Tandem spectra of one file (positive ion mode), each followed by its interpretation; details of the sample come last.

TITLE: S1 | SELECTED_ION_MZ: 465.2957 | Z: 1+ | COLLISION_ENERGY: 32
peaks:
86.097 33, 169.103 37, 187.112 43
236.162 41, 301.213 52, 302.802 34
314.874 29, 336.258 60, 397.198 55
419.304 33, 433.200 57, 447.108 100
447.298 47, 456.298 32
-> No annotation. Elutes at 10.6 min.

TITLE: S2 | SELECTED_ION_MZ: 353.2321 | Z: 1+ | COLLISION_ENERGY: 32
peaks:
69.070 8 C5H9+, 131.085 7 C10H11+, 145.102 9 C11H13+
159.117 29 C12H15+ loss of C8H18O5, 169.102 10 C13H13+ loss of C7H20O5, 187.112 11 C13H15O+ loss of C7H18O4
201.128 8, 205.121 17, 271.207 13 C19H27O+ loss of CH6O4
281.187 15, 289.216 9 C19H29O2+ loss of CH2O2 + H2O, 299.200 80 C20H27O2+ loss of 3 H2O
317.211 100 C20H29O3+ loss of 2 H2O, 335.220 28
-> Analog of 13,14-dihydro-15-keto Prostaglandin E1 (CCCCCC(=O)CCC1C(O)CC(=O)C1CCCCCCC(=O)O); mass difference -2.0157, -H2. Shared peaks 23, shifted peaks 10. So [M+H]+ of C20H32O5. Treat the relationship as a lead only. Elutes at 10.7 min.

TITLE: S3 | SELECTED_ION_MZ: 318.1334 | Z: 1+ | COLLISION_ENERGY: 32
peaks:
95.086 3, 115.055 5 C9H7+, 143.049 4 C10H7O+ loss of C7H13NO4
159.117 4 C12H15+ loss of C5H5NO5, 160.121 8, 171.046 6
201.055 100 C12H9O3+ loss of C5H11NO2, 201.126 4, 202.130 6
258.158 4, 272.208 5, 282.193 9
300.204 43, 318.135 4 C17H20NO5+ (precursor)
-> Composition C17H20NO5+; not identified further. Elutes at 10.7 min.

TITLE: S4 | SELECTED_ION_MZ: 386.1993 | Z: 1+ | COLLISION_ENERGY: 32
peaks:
93.070 10 C7H9+, 95.086 10 C7H11+, 105.070 10 C8H9+
116.071 21 C5H10NO2+, 117.070 10 C9H9+, 122.027 22 C3H8NO2S+
131.086 14 C10H11+, 132.011 75 C4H6NO2S+, 187.148 17 C14H19+ loss of C5H13NO5S
192.033 26 C6H10NO4S+ loss of C13H22O, 308.168 25 C17H26NO2S+ loss of C2H6O3, 322.186 14
368.189 100 C19H30NO4S+ loss of H2O, 386.200 87 C19H32NO5S+ (precursor)
-> Ion formula probably C19H32NO5S+. Elutes at 10.8 min.

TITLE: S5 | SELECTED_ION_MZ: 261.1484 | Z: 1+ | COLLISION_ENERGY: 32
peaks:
105.071 24 C8H9+ loss of C8H12O3, 119.085 10 C9H11+ loss of C7H10O3, 131.050 27 C9H7O+ loss of C7H14O2
131.084 13, 133.065 100 C9H9O+ loss of C7H12O2, 133.100 11 C10H13+ loss of C6H8O3
145.065 27 C10H9O+ loss of C6H12O2, 147.079 15, 159.079 12
161.096 11 C11H13O+ loss of C5H8O2, 163.074 14, 215.144 23 C15H19O+ loss of CH2O2
225.126 32, 243.138 33 C16H19O2+ loss of H2O
-> Composition C16H21O3+; not identified further. Elutes at 10.8 min.

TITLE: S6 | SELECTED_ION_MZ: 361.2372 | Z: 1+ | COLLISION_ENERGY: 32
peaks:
81.070 26 C6H9+, 93.070 19 C7H9+, 95.086 19 C7H11+
119.086 20 C9H11+, 131.086 18 C10H11+, 137.096 20 C9H13O+
145.102 21 C11H13+, 185.134 19, 213.127 23 C15H17O+ loss of C7H16O3
231.139 24 C15H19O2+ loss of C7H14O2, 307.207 17, 325.217 71 C22H29O2+ loss of 2 H2O
343.226 100 C22H31O3+ loss of H2O, 361.237 74 C22H33O4+ (precursor)
-> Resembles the [M+H-H2O]+ spectrum of Prostaglandin A1 (CCCCCC(O)C=CC1C=CC(=O)C1CCCCCCC(=O)O, m/z 319.2268); the precursor differs by +C2H2O. 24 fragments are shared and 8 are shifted. That gives C22H33O4+. The scaffold is a hypothesis. Elutes at 11.0 min.

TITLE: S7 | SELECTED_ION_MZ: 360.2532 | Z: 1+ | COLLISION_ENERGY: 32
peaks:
55.935 1, 90.069 1, 124.075 2 C7H10NO+
162.092 2 C10H12NO+ loss of C12H22O2, 163.099 5 C10H13NO+•, 176.107 9 C11H14NO+ loss of C11H20O2
177.115 18 C11H15NO+•, 189.152 1, 190.123 12 C12H16NO+ loss of C10H18O2
202.158 2, 204.139 2 C13H18NO+ loss of C9H16O2, 233.178 15 C15H23NO+•
234.186 2 C15H24NO+ loss of C7H10O2, 360.254 100 C22H34NO3+ (precursor)
-> Composition C22H34NO3+; not identified further. Elutes at 11.0 min.

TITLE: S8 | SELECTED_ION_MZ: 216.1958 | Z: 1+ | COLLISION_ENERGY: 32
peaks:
69.070 18 C5H9+ loss of C7H17NO2, 81.070 24 C6H9+ loss of C6H17NO2, 83.086 39 C6H11+ loss of C6H15NO2
95.086 18 C7H11+ loss of C5H15NO2, 97.065 16 C6H9O+ loss of C6H17NO, 97.101 35 C7H13+ loss of C5H13NO2
99.080 36 C6H11O+ loss of C6H15NO, 107.086 23 C8H11+ loss of C4H15NO2, 121.101 19 C9H13+ loss of C3H13NO2
125.097 17, 163.148 100 C12H19+ loss of 2 H2O + NH3, 181.159 60 C12H21O+ loss of H2O + NH3
189.021 17, 198.186 33 C12H24NO+ loss of H2O
-> Composition C12H26NO2+; not identified further. Elutes at 11.1 min.

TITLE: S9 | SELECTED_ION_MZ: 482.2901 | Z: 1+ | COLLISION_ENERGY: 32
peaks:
91.055 2 C7H7+, 105.070 4 C8H9+, 120.081 2 C8H10N+
144.081 1 C10H10N+, 145.101 1 C11H13+, 174.018 1
218.155 5 C14H20NO+, 248.165 2 C15H22NO2+, 306.200 1
333.229 2, 419.855 1, 436.286 10 C28H38NO3+ loss of CH2O2
464.277 2, 482.290 100 C29H40NO5+ (precursor)
-> Composition C29H40NO5+; not identified further. Elutes at 11.1 min.

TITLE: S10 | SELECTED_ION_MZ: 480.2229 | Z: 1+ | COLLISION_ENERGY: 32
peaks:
69.070 3, 86.097 33 C5H12N+, 112.076 8 C6H10NO+
120.081 4 C8H10N+, 123.044 13 C7H7O2+, 182.154 13 C11H20NO+
194.154 5 C12H20NO+, 201.091 5 C13H13O2+, 216.139 5 C14H18NO+
219.103 3, 268.132 4, 304.191 100 C18H26NO3+ loss of C6H8O6
353.194 3, 448.304 14
-> Likely formula C24H33NO9 ([M+H]+, ion C24H34NO9+). Elutes at 11.1 min.

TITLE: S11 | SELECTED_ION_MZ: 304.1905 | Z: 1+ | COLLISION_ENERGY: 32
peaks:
69.070 5 C5H9+, 86.097 64 C5H12N+, 112.076 21 C6H10NO+ loss of C12H16O2
123.044 37 C7H7O2+ loss of C11H19NO, 159.080 4 C11H11O+ loss of C7H15NO2, 168.139 5 C10H18NO+ loss of C8H8O2
182.154 24 C11H20NO+ loss of C7H6O2, 194.155 10, 201.091 13 C13H13O2+ loss of C5H13NO
202.874 7, 218.868 9, 219.101 5 C13H15O3+ loss of C5H11N
220.884 9, 304.191 100 C18H26NO3+ (precursor)
-> Composition C18H26NO3+; not identified further. Elutes at 11.1 min.

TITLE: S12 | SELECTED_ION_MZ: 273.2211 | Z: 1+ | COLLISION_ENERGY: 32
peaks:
117.070 31 C9H9+ loss of C10H20O, 129.070 55 C10H9+ loss of C9H20O, 131.086 33 C10H11+ loss of C9H18O
143.086 74 C11H11+ loss of C8H18O, 157.101 81 C12H13+ loss of C7H16O, 171.118 41 C13H15+ loss of C6H14O
185.099 27, 213.164 100 C16H21+ loss of C3H8O, 217.123 32
218.870 34, 220.884 39, 227.181 31
255.165 25, 258.898 26
-> Composition C19H29O+; not identified further. Elutes at 11.1 min.

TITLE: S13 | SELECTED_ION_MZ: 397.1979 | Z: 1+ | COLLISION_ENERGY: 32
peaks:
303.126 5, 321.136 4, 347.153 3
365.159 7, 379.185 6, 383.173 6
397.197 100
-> Unassigned. Elutes at 11.2 min.

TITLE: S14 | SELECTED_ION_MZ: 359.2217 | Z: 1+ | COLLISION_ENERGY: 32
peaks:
81.070 14 C6H9+, 93.070 13 C7H9+, 117.070 14 C9H9+
121.064 11 C8H9O+, 135.081 12 C9H11O+, 145.065 12 C10H9O+
159.118 17 C12H15+, 183.118 14, 201.127 16 C14H17O+ loss of C8H14O3
217.124 13, 305.188 11, 323.200 46 C22H27O2+ loss of 2 H2O
341.211 100 C22H29O3+ loss of H2O, 359.221 71 C22H31O4+ (precursor)
-> Composition C22H31O4+; not identified further. Elutes at 11.3 min.

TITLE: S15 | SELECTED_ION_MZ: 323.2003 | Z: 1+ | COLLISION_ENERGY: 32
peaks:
81.069 6 C6H9+, 91.054 6 C7H7+, 105.070 8 C8H9+
117.070 8 C9H9+, 131.086 6 C10H11+ loss of C12H16O2, 135.081 8 C9H11O+ loss of C13H16O
149.024 9, 190.872 6, 208.884 13
213.128 15 C15H17O+ loss of C7H10O, 218.868 9, 305.190 17 C22H25O+ loss of H2O
308.938 9, 323.201 100 C22H27O2+ (precursor)
-> Composition C22H27O2+; not identified further. Possibly formed in the source. Elutes at 11.3 min.

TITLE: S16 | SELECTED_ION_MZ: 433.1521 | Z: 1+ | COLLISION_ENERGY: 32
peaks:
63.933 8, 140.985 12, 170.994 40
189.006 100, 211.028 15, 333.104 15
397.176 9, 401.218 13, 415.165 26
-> No annotation. Elutes at 11.4 min.

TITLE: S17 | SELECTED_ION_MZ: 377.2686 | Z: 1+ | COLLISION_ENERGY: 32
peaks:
81.070 46 C6H9+, 99.081 32 C6H11O+, 105.070 20 C8H9+
119.086 17 C9H11+, 131.087 19 C10H11+, 143.087 20
145.102 22 C11H13+, 159.117 20 C12H15+, 171.118 16 C13H15+
317.249 17, 327.231 100 C22H31O2+ loss of CH6O2, 341.212 33
345.241 80, 359.225 24
-> Composition C23H37O4+; not identified further. Elutes at 11.4 min.

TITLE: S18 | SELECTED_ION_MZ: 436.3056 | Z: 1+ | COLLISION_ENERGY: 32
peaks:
71.086 1 C5H11+, 72.081 2 C4H10N+, 99.081 1 C6H11O+
109.067 1, 159.117 1 C12H15+, 205.123 1 C13H17O2+
236.165 1 C14H22NO2+, 276.194 3, 336.217 1 C19H30NO4+ loss of C6H12O
372.284 2, 390.300 22 C24H40NO3+ loss of CH2O2, 418.295 2 C25H40NO4+ loss of H2O
419.213 2, 436.306 100 C25H42NO5+ (precursor)
-> Composition C25H42NO5+; not identified further. Elutes at 11.4 min.

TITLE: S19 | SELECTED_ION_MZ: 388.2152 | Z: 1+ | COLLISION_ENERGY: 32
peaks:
79.054 16 C6H7+, 93.070 19 C7H9+, 95.086 16 C7H11+
105.070 14 C8H9+, 107.085 15 C8H11+, 109.101 19 C8H13+
119.085 30 C9H11+, 121.102 20 C9H13+, 122.027 100 C3H8NO2S+
189.163 33 C14H21+ loss of C5H13NO5S, 249.185 26 C16H25O2+ loss of C3H9NO3S, 356.193 78
370.204 35 C19H32NO4S+ loss of H2O, 388.217 74 C19H34NO5S+ (precursor)
-> Likely formula C19H33NO5S ([M+H]+, ion C19H34NO5S+). Elutes at 11.5 min.

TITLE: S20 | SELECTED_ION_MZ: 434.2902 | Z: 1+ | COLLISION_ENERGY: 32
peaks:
148.111 1, 162.128 3 C11H16N+, 188.145 1 C13H18N+
194.119 3, 207.125 1 C12H17NO2+•, 208.133 8 C12H18NO2+
234.147 1, 262.218 1, 274.180 1 C17H24NO2+ loss of C8H16O3
288.195 1, 334.200 4, 388.285 9 C24H38NO3+ loss of CH2O2
416.283 3, 434.290 100 C25H40NO5+ (precursor)
-> Composition C25H40NO5+; not identified further. Elutes at 11.5 min.

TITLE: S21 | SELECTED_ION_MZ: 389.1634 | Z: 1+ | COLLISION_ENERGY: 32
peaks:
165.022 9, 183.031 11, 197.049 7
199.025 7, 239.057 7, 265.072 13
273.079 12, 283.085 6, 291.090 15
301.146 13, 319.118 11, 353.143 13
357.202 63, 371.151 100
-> No annotation. Elutes at 11.7 min.

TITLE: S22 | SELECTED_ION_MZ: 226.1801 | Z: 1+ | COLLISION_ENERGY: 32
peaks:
81.070 15 C6H9+ loss of C7H15NO2, 83.086 15 C6H11+ loss of C7H13NO2, 93.070 6 C7H9+ loss of C6H15NO2
95.086 14 C7H11+ loss of C6H13NO2, 97.101 11 C7H13+ loss of C6H11NO2, 107.086 12 C8H11+ loss of C5H13NO2
121.101 10 C9H13+ loss of C4H11NO2, 163.148 27 C12H19+ loss of CH5NO2, 173.133 8 C13H17+ loss of 2 H2O + NH3
180.175 52 C12H22N+ loss of CH2O2, 181.159 11 C12H21O+ loss of CH3NO, 198.185 12 C12H24NO+ loss of CO
208.170 14 C13H22NO+ loss of H2O, 226.180 100 C13H24NO2+ (precursor)
-> Composition C13H24NO2+; not identified further. Possibly formed in the source. Elutes at 11.7 min.

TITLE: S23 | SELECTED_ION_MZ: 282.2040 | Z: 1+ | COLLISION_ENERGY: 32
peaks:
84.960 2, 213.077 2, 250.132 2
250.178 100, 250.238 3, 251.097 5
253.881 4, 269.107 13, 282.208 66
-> No confident match or formula. Elutes at 11.8 min.

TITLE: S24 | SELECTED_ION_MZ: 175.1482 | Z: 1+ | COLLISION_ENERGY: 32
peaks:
79.054 2 C6H7+ loss of C7H12, 81.070 7 C6H9+ loss of C7H10, 91.055 6 C7H7+ loss of C6H12
93.070 8 C7H9+ loss of C6H10, 95.086 6 C7H11+ loss of C6H8, 98.960 10
105.070 9 C8H9+ loss of C5H10, 107.086 4 C8H11+ loss of C5H8, 119.086 17 C9H11+ loss of C4H8
133.101 23 C10H13+ loss of C3H6, 142.949 3, 147.117 12 C11H15+ loss of C2H4
161.010 20, 175.148 100 C13H19+ (precursor)
-> Composition C13H19+; not identified further. Elutes at 11.9 min.

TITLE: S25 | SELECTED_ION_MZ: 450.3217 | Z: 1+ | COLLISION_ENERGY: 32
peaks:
50.032 3, 50.038 1, 71.086 1 C5H11+
86.096 1 C5H12N+, 99.081 1 C6H11O+, 222.150 1
236.165 1 C14H22NO2+, 290.211 2 C18H28NO2+ loss of C8H16O3, 304.227 2 C19H30NO2+ loss of C7H14O3
350.232 3 C20H32NO4+ loss of C6H12O, 386.303 1, 404.316 12 C25H42NO3+ loss of CH2O2
432.307 2, 450.321 100 C26H44NO5+ (precursor)
-> Composition C26H44NO5+; not identified further. Elutes at 12.0 min.

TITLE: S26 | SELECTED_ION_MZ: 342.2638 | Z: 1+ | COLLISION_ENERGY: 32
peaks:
85.028 100 C4H5O2+, 112.076 23 C6H10NO+, 131.050 26 C9H7O+
163.075 11 C10H11O2+ loss of C9H25NO2, 163.149 7 C12H19+ loss of C7H17NO4, 179.131 13 C11H17NO+•
283.190 10 C16H27O4+ loss of C3H9N
-> Composition C19H36NO4+; not identified further. Elutes at 12.0 min.

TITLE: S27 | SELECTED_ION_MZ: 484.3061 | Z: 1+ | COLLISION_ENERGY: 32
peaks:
71.086 2 C5H11+, 99.080 1 C6H11O+, 105.070 2 C8H9+
120.081 4 C8H10N+, 121.066 1 C8H9O+, 159.117 1 C12H15+
236.164 1 C14H22NO2+, 324.197 3 C21H26NO2+ loss of C8H16O3, 338.212 3 C22H28NO2+ loss of C7H14O3
384.217 4 C23H30NO4+ loss of C6H12O, 420.290 2 C28H38NO2+ loss of CH2O2 + H2O, 438.300 15 C28H40NO3+ loss of CH2O2
466.294 2 C29H40NO4+ loss of H2O, 484.306 100 C29H42NO5+ (precursor)
-> Composition C29H42NO5+; not identified further. Elutes at 12.2 min.

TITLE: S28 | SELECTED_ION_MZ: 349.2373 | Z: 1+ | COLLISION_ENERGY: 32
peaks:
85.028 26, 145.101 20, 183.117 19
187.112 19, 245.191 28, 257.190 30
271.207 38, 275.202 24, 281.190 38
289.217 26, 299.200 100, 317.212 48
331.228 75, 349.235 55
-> Not annotated. Elutes at 12.2 min.

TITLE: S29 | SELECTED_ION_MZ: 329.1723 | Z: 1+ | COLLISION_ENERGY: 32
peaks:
98.984 2, 311.161 1 C18H24NaO3+ loss of H2O, 329.172 100 C18H26NaO4+ (precursor)
-> Composition C18H26NaO4+; not identified further. Another ion of the same compound would help confirm this. Elutes at 12.2 min.

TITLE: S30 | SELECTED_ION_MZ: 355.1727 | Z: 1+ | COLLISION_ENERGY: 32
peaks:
83.085 18 C6H11+, 163.000 21, 181.010 8
199.022 100 C6H8NaO6+ loss of C10H20O, 217.031 30 C6H10NaO7+ loss of C10H18, 237.087 7
285.144 22
-> Likely formula C16H28O7 ([M+Na]+, ion C16H28NaO7+). Elutes at 12.2 min.
Chance of each structure for C16H28O7 [M+Na]+: CC1CCC(C(C)C)C(OC2OC(C(=O)O)C(O)C(O)C2O)C1, p=0.42 | other, p=0.58

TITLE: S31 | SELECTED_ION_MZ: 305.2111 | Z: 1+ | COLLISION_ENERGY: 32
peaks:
157.101 28 C12H13+ loss of C7H16O3, 161.097 18, 161.133 15 C12H17+ loss of C7H12O3
171.116 20 C13H15+ loss of C6H14O3, 201.866 16, 202.873 39
218.868 63, 219.873 17, 220.884 60
227.179 52 C17H23+ loss of C2H6O3, 245.190 100 C17H25O+ loss of C2H4O2, 269.190 42 C19H25O+ loss of 2 H2O
287.202 60 C19H27O2+ loss of H2O, 290.963 17
-> Composition C19H29O3+; not identified further. Another ion of the same compound would help confirm this. Elutes at 12.3 min.

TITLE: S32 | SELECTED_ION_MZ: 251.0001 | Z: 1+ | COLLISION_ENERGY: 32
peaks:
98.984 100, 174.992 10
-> Likely formula C6H13Cl2O4P ([M+H]+, ion C6H14Cl2O4P+). Elutes at 12.4 min.
Chance of each structure for C6H13Cl2O4P [M+H]+: Bis-(1-chloro-2-propyl) phosphate, CC(CCl)OP(=O)(O)OC(C)CCl, p=0.48 | other, p=0.52

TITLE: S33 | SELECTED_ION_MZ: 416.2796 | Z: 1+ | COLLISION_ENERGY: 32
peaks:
58.933 2, 189.152 4 C13H19N+•, 201.153 2
218.118 3 C13H16NO2+ loss of C12H22O2, 219.126 4 C13H17NO2+•, 232.132 4
233.142 11 C14H19NO2+•, 244.206 6 C17H26N+ loss of C8H12O4, 246.150 7 C15H20NO2+ loss of C10H18O2
289.207 9, 289.843 2, 338.408 2
370.274 4 C24H36NO2+ loss of CH2O2, 416.280 100 C25H38NO4+ (precursor)
-> Composition C25H38NO4+; not identified further. Elutes at 12.5 min.

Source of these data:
Organism or sample type: Homo sapiens
MS platform: Thermo Q Exactive HF-X Orbitrap
Study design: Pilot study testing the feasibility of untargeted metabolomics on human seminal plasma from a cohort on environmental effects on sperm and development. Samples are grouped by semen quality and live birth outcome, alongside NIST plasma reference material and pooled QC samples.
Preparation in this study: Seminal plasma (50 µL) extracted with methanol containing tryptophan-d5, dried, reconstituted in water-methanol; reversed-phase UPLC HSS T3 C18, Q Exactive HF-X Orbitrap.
Run details: clinical group: normal semen quality; material: seminal plasma; birth outcome: Not-live birth; seminal quality: NSQ
Project: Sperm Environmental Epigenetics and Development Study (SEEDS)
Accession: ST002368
